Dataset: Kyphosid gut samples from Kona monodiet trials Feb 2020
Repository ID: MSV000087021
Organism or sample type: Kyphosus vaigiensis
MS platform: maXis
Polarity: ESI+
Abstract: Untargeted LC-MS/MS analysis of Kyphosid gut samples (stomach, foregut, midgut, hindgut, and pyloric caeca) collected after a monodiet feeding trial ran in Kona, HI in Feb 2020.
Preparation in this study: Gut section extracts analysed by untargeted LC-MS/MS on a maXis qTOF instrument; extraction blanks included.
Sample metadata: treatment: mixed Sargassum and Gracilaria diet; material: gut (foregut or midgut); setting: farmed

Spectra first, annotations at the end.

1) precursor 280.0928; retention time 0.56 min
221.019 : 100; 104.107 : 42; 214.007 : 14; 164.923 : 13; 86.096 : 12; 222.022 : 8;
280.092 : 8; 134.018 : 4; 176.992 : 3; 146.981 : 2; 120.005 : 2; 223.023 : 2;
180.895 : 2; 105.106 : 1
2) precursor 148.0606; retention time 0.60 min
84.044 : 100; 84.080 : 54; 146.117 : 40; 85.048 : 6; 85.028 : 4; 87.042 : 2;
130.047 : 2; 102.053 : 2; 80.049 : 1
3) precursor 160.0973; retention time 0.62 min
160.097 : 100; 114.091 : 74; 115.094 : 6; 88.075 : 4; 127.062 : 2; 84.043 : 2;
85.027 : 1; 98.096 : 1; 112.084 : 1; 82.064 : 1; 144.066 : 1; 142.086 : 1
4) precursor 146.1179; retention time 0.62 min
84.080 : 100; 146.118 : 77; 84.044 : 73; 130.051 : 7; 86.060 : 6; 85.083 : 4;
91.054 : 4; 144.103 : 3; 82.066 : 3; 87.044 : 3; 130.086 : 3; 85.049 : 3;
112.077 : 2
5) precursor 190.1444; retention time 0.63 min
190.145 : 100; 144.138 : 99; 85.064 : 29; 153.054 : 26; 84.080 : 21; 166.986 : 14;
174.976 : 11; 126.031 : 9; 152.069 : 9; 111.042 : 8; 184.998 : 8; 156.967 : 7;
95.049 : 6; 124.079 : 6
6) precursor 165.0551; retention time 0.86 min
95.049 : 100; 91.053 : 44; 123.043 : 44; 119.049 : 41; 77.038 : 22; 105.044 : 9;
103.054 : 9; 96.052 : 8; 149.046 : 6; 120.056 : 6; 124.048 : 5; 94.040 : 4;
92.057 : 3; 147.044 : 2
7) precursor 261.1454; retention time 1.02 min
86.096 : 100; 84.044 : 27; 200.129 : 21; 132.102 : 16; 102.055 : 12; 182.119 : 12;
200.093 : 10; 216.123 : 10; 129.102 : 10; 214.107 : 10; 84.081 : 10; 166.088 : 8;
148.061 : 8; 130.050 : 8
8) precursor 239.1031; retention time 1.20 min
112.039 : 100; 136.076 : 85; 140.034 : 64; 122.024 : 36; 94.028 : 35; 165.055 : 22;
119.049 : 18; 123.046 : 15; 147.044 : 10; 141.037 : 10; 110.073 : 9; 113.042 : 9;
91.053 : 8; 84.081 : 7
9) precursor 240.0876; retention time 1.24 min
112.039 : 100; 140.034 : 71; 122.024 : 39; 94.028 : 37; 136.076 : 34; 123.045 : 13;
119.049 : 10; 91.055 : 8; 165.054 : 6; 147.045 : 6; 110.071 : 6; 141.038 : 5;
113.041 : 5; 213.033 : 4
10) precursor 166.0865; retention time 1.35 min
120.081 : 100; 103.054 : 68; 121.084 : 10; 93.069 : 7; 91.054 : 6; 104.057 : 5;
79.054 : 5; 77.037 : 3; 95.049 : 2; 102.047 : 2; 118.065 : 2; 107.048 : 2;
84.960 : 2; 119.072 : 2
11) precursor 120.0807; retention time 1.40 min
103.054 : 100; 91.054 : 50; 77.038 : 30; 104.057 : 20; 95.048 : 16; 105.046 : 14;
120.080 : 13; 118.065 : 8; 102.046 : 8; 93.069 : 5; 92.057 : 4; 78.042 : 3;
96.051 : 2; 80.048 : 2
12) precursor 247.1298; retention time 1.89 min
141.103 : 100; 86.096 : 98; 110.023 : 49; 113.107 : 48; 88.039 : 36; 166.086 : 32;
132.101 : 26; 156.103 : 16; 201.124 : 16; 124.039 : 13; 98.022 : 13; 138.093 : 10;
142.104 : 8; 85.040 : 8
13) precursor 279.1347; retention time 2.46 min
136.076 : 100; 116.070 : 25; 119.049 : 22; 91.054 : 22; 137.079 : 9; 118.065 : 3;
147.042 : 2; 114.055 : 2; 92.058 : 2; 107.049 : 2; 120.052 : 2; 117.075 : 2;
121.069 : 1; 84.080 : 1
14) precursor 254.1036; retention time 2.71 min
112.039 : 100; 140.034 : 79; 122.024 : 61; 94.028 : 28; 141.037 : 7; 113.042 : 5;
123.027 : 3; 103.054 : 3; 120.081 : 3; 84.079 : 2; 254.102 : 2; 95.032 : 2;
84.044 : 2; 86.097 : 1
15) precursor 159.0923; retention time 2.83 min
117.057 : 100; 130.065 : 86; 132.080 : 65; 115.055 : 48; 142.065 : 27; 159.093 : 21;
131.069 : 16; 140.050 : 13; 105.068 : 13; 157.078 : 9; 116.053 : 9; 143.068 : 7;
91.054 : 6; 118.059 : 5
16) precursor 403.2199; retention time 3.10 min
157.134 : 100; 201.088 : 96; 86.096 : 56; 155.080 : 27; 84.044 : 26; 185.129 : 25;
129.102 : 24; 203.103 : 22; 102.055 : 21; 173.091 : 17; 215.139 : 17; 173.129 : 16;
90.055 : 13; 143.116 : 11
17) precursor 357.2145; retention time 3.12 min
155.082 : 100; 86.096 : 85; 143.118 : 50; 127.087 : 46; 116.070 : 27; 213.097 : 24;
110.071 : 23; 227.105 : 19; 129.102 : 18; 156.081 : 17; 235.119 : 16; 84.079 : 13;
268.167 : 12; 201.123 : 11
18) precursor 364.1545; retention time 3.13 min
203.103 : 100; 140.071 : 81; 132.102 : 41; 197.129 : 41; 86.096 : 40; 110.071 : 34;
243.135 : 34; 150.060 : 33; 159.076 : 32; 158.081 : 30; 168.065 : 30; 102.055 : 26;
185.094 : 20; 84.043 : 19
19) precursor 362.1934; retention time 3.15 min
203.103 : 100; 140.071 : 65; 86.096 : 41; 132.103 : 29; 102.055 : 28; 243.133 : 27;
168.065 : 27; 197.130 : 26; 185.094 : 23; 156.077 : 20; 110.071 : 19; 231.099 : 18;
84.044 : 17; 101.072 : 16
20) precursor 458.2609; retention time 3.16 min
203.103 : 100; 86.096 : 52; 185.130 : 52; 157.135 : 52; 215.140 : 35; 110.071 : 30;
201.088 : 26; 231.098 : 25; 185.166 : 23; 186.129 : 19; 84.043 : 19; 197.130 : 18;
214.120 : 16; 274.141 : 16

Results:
1 (280.0928): Best structure, with high confidence: Glycero-3-phosphocholine, C[N+](C)(C)CCOP(=O)([O-])OCC(O)CO (C8H20NO6P, [M+Na]+).
Peak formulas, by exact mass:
86.096 C5H12N+ loss of C3H8NaO6P
104.107 C5H14NO+ choline
221.019 C5H11NaO6P+ (*CCOP(=O)([O-])OCC(O)CO)
280.092 C8H20NNaO6P+ (precursor)
Candidates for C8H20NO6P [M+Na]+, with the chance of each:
Glycero-3-phosphocholine, C[N+](C)(C)CCOP(=O)([O-])OCC(O)CO (95%)
something else (5%)
2 (148.0606): Best structure, with high confidence: glutamic acid, NC(CCC(=O)O)C(=O)O (C5H9NO4, [M+H]+). Class: Carboxylic acids and derivatives.
Peak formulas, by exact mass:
84.044 C4H6NO+ loss of CH2O2 + H2O
85.028 C4H5O2+ loss of CH5NO2
Candidates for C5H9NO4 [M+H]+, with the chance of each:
glutamic acid, NC(CCC(=O)O)C(=O)O (96%)
something else (4%)
3 (160.0973): Likely formula C7H13NO3 ([M+H]+, ion C7H14NO3+).
Peak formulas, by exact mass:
88.075 C4H10NO+ loss of C3H4O2
114.091 C6H12NO+ loss of CH2O2
160.097 C7H14NO3+ (precursor)
Candidates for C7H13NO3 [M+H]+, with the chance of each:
Betonicine, C[N+]1(C)CC(O)CC1C(=O)[O-] (26%)
1-ethyl-4-hydroxypyrrolidine-2-carboxylic acid, CCN1CC(O)CC1C(=O)O (6%)
4-hydroxy-1-methylpiperidine-2-carboxylic acid, CN1CCC(O)CC1C(=O)O (3%)
something else (65%)
4 (146.1179): Composition C7H16NO2+; not identified further.
Peak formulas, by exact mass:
84.044 C4H6NO+ loss of C3H10O
84.080 C5H10N+ loss of C2H6O2
86.060 C4H8NO+ loss of C3H8O
146.118 C7H16NO2+ (precursor)
5 (190.1444): Likely formula C9H19NO3 ([M+H]+, ion C9H20NO3+). Class: Carboxylic acids and derivatives.
Peak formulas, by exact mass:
84.080 C5H10N+ loss of C4H10O3
85.064 C5H9O+ loss of C4H11NO2
95.049 C6H7O+ loss of C3H13NO2
144.138 C8H18NO+ loss of CH2O2
190.145 C9H20NO3+ (precursor)
6 (165.0551): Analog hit: Tropic acid | O=C(O)C(CO)c1ccccc1 | [M+H-H2O]+ | delta +15.9949 | +O. Ion formula C9H9O3+. Treat the relationship as a lead only.
Peak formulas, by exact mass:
77.038 C6H5+ loss of C3H4O3
91.053 C7H7+ loss of C2H2O3
95.049 C6H7O+ loss of C3H2O2
103.054 C8H7+ loss of CH2O3
119.049 C8H7O+ loss of CH2O2
123.043 C7H7O2+ loss of C2H2O
147.044 C9H7O2+ loss of H2O
7 (261.1454): Likely formula C11H20N2O5 ([M+H]+, ion C11H21N2O5+). Class: Carboxylic acids and derivatives.
Peak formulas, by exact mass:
84.044 C4H6NO+ loss of C7H15NO4
84.081 C5H10N+ loss of C6H11NO5
86.096 C5H12N+ loss of C6H9NO5
102.055 C4H8NO2+ loss of C7H13NO3
129.102 C6H13N2O+ loss of C5H8O4
130.050 C5H8NO3+ loss of C6H13NO2
132.102 C6H14NO2+ loss of C5H7NO3
148.061 C5H10NO4+ loss of C6H11NO
200.129 C10H18NO3+ loss of CH3NO2
214.107 C10H16NO4+ loss of CH5NO
216.123 C10H18NO4+ loss of CH3NO
8 (239.1031): Likely formula C11H14N2O4 ([M+H]+, ion C11H15N2O4+). Class: Carboxylic acids and derivatives.
Peak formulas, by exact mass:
84.081 C5H10N+ loss of C6H5NO4
91.053 C7H7+ loss of C4H8N2O4
94.028 C5H4NO+ loss of C6H11NO3
112.039 C5H6NO2+ loss of C6H9NO2
119.049 C8H7O+ loss of C3H8N2O3
122.024 C6H4NO2+ loss of C5H11NO2
136.076 C8H10NO+ loss of C3H5NO3
140.034 C6H6NO3+ loss of C5H9NO
147.044 C9H7O2+ loss of C2H8N2O2
165.055 C9H9O3+ loss of C2H6N2O
Candidates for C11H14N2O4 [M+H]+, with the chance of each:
CC(C)C(NC(=O)c1ccc[nH]c1=O)C(=O)O (6%)
Gly-Tyr, NCC(=O)NC(Cc1ccc(O)cc1)C(=O)O (4%)
something else (90%)
9 (240.0876): Likely formula C11H13NO5 ([M+H]+, ion C11H14NO5+). Class: Pyridines and derivatives.
Peak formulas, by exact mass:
91.055 C7H7+ loss of C4H7NO5
94.028 C5H4NO+ loss of C6H10O4
112.039 C5H6NO2+ loss of C6H8O3
119.049 C8H7O+ loss of C3H7NO4
122.024 C6H4NO2+ loss of C5H10O3
123.045 C7H7O2+ loss of C4H7NO3
136.076 C8H10NO+ loss of C3H4O4
140.034 C6H6NO3+ loss of C5H8O2
147.045 C9H7O2+ loss of C2H7NO3
165.054 C9H9O3+ loss of C2H5NO2
10 (166.0865): [M+H]+ of Phenylalanine (C9H11NO2); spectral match. NC(Cc1ccccc1)C(=O)O.
Peak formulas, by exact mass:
79.054 C6H7+ (*c1ccccc1)
91.054 C7H7+ benzyl/tropylium
93.069 C7H9+ (*Cc1ccccc1)
95.049 C6H7O+ loss of C3H5NO
103.054 C8H7+ loss of CH5NO2
118.065 C8H8N+ loss of CH4O2
120.081 C8H10N+ phenylalanine immonium
11 (120.0807): Composition C8H10N+; not identified further. Possibly formed in the source.
Peak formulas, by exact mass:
77.038 C6H5+ loss of C2H5N
91.054 C7H7+ loss of CH3N
93.069 C7H9+ loss of HCN
103.054 C8H7+ loss of NH3
120.080 C8H10N+ (precursor)
12 (247.1298): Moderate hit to aspartylleucine, CC(C)CC(NC(=O)C(N)CC(=O)O)C(=O)O; C10H18N2O5 as [M+H]+. The formula is firmer than the structure.
Peak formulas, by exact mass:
85.040 C3H5N2O+ loss of C7H14O4
86.096 C5H12N+ loss of C5H7NO5
88.039 C3H6NO2+ loss of C7H13NO3
110.023 C5H4NO2+ loss of C5H15NO3
113.107 C6H13N2+ loss of C4H6O5
124.039 C6H6NO2+ loss of C4H13NO3
132.101 C6H14NO2+ loss of C4H5NO3
141.103 C7H13N2O+ loss of C3H6O4
166.086 C9H12NO2+ loss of CH7NO3
13 (279.1347): Formula C14H18N2O4, ion [M+H]+. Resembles tyrosyl-proline (NC(Cc1ccc(O)cc1)C(=O)N1CCCC1C(=O)O) but not peak for peak; possibly an isomer.
Peak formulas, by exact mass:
91.054 C7H7+ loss of C7H12N2O4
114.055 C5H8NO2+ loss of C9H11NO2
116.070 C5H10NO2+ loss of C9H9NO2
118.065 C8H8N+ loss of C6H11NO4
119.049 C8H7O+ loss of C6H12N2O3
136.076 C8H10NO+ loss of C6H9NO3
14 (254.1036): Likely formula C12H15NO5 ([M+H]+, ion C12H16NO5+).
Peak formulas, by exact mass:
94.028 C5H4NO+ loss of C7H12O4
112.039 C5H6NO2+ loss of C7H10O3
122.024 C6H4NO2+ loss of C6H12O3
140.034 C6H6NO3+ loss of C6H10O2
254.102 C12H16NO5+ (precursor)
15 (159.0923): Likely formula C10H10N2 ([M+H]+, ion C10H11N2+).
Peak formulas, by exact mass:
91.054 C7H7+ loss of C3H4N2
115.055 C9H7+ loss of CH4N2
117.057 C8H7N+•
130.065 C9H8N+ loss of CH3N
132.080 C9H10N+ loss of HCN
142.065 C10H8N+ loss of NH3
159.093 C10H11N2+ (precursor)
Candidates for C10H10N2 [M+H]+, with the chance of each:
1,2,3,4-tetrahydropyrrolo[2,3-b]indole, c1ccc2c3c([nH]c2c1)NCC3 (39%)
3-(aziridin-2-yl)-1H-indole, c1ccc2c(C3CN3)c[nH]c2c1 (10%)
2-(1H-indol-3-yl)ethanimine, N=CCc1c[nH]c2ccccc12 (6%)
something else (45%)
16 (403.2199): Likely formula C17H30N4O7 ([M+H]+, ion C17H31N4O7+). Class: Polypeptides.
Peak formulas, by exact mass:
84.044 C4H6NO+
86.096 C5H12N+
90.055 C3H8NO2+
102.055 C4H8NO2+
129.102 C6H13N2O+
155.080 C7H11N2O2+
157.134 C8H17N2O+
173.091 C7H13N2O3+
173.129 C8H17N2O2+
185.129 C9H17N2O2+
201.088 C8H13N2O4+
203.103 C8H15N2O4+
215.139 C10H19N2O3+ loss of C7H12N2O4
Candidates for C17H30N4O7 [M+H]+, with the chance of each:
CC(C)CC(NC(=O)C(C)N)C(=O)NC(CCC(=O)O)C(=O)NC(C)C(=O)O (in silico) (6%)
CC(C)CC(NC(=O)C(C)N)C(=O)NC(C)C(=O)NC(CCC(=O)O)C(=O)O (4%)
CCC(C)C(NC(=O)C(C)N)C(=O)NC(CCC(=O)O)C(=O)NC(C)C(=O)O (in silico) (4%)
something else (86%)
17 (357.2145): Likely formula C16H28N4O5 ([M+H]+, ion C16H29N4O5+).
Peak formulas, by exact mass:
86.096 C5H12N+
110.071 C5H8N3+
116.070 C5H10NO2+
127.087 C6H11N2O+
129.102 C6H13N2O+
143.118 C7H15N2O+
155.082 C7H11N2O2+
156.081 C11H10N+
201.123 C9H17N2O3+ loss of C7H12N2O2
213.097 C8H13N4O3+ loss of C8H16O2
227.105 C13H13N3O+•
235.119 C13H17NO3+•
Candidates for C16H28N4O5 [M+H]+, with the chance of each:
CC(C)CC(NC(=O)CNC(=O)C1CCCN1)C(=O)NC(C)C(=O)O (in silico) (9%)
CCC(C)C(NC(=O)CNC(=O)C1CCCN1)C(=O)NC(C)C(=O)O (in silico) (8%)
something else (83%)
18 (364.1545): Likely formula C14H25N3O6S ([M+H]+, ion C14H26N3O6S+).
Peak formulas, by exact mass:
86.096 C5H12N+
102.055 C4H8NO2+
110.071 C5H8N3+
132.102 C6H14NO2+
140.071 C7H10NO2+
158.081 C7H12NO3+
159.076 C6H11N2O3+
168.065 C8H10NO3+ loss of C6H16N2O3S
185.094 C11H11N3+•
197.129 C10H17N2O2+ loss of C4H9NO4S
203.103 C8H15N2O4+ loss of C6H11NO2S
243.135 C11H19N2O4+ loss of C3H7NO2S
Candidates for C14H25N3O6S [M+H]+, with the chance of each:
Glu-Ile-Cys, CCC(C)C(NC(=O)C(N)CCC(=O)O)C(=O)NC(CS)C(=O)O (6%)
Glu-Leu-Cys, CC(C)CC(NC(=O)C(N)CCC(=O)O)C(=O)NC(CS)C(=O)O (4%)
something else (90%)
19 (362.1934): Likely formula C15H27N3O7 ([M+H]+, ion C15H28N3O7+).
Peak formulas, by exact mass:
84.044 C4H6NO+
86.096 C5H12N+
102.055 C4H8NO2+
110.071 C5H8N3+
132.103 C6H14NO2+
140.071 C7H10NO2+
156.077 C6H10N3O2+
168.065 C8H10NO3+ loss of C7H18N2O4
185.094 C11H11N3+•
203.103 C8H15N2O4+ loss of C7H13NO3
231.099 C12H13N3O2+•
243.133 C11H19N2O4+ loss of C4H9NO3
Candidates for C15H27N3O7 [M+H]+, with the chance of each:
Thr-Glu-Leu, CC(C)CC(NC(=O)C(CCC(=O)O)NC(=O)C(N)C(C)O)C(=O)O (16%)
Thr-Glu-Ile, CCC(C)C(NC(=O)C(CCC(=O)O)NC(=O)C(N)C(C)O)C(=O)O (14%)
something else (70%)
20 (458.2609): Likely formula C20H35N5O7 ([M+H]+, ion C20H36N5O7+).
Peak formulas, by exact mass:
86.096 C5H12N+
110.071 C5H8N3+
201.088 C11H11N3O+•
203.103 C8H15N2O4+
215.140 C10H19N2O3+
231.098 C9H15N2O5+
Candidates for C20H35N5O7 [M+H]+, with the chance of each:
CC(C)CC(NC(=O)C(C)N)C(=O)NC(C)C(=O)N1CCCC1C(=O)NC(CO)C(=O)O (in silico) (12%)
CCC(C)C(NC(=O)C(C)N)C(=O)NC(C)C(=O)N1CCCC1C(=O)NC(CO)C(=O)O (in silico) (4%)
something else (84%)
